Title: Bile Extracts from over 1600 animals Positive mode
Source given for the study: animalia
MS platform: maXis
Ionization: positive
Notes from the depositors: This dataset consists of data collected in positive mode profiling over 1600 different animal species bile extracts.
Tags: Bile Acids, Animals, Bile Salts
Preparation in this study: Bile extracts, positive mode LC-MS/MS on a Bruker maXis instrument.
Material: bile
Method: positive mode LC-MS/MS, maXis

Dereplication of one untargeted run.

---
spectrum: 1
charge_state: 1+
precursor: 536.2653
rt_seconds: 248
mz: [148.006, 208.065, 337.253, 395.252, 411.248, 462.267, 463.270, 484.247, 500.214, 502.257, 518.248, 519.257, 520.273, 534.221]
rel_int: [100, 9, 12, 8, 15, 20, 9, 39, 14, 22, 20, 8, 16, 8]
ann: ["C4H6NO3S+", "C7H14NO4S+", null, "C24H36NaO3+ loss of C2H7NO4S", "C24H36NaO4+ loss of C2H7NO3S", null, null, null, null, null, null, null, null, null]
Call: Level 3: related to the [M+Na]+ ion of Taurocholic acid, CC(CCC(O)=NCCS(=O)(=O)O)C1CCC2C3C(O)CC4CC(O)CCC4(C)C3CC(O)C12C, with -H2 (-2.0157 Da). Likely C26H43NO7S, observed as [M+Na]+. Reads as two fewer hydrogens (one more ring or double bond). The scaffold is a hypothesis.

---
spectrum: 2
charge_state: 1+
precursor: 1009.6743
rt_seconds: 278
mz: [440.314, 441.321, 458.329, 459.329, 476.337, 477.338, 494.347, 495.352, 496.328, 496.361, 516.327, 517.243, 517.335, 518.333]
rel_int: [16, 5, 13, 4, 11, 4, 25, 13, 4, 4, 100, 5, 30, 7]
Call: Composition C56H94N2NaO12+; not identified further.

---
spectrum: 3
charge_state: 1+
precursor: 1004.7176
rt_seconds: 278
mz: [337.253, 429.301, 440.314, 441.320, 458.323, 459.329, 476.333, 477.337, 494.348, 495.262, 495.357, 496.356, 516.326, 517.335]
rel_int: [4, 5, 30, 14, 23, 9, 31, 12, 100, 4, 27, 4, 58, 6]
ann: ["C24H33O+", "C27H41O4+", null, null, null, null, null, null, null, null, null, null, null, null]
Call: Composition C56H98N3O12+; not identified further. Another ion of the same compound would help confirm this.

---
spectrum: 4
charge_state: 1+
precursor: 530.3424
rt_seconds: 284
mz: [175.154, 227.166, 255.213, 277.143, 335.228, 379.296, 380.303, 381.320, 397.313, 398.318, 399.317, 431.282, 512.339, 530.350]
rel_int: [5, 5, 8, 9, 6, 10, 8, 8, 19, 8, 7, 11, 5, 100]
ann: [null, null, "C19H27+", null, null, null, "C19H42NO6+ loss of C10H7Na", null, "C27H41O2+ loss of C2H8NNaO4", null, null, "C26H39O5+ loss of C3H10NNaO", null, "precursor"]
Call: Composition C29H49NNaO6+; not identified further. Likely class: Steroids and steroid derivatives. Another ion of the same compound would help confirm this.
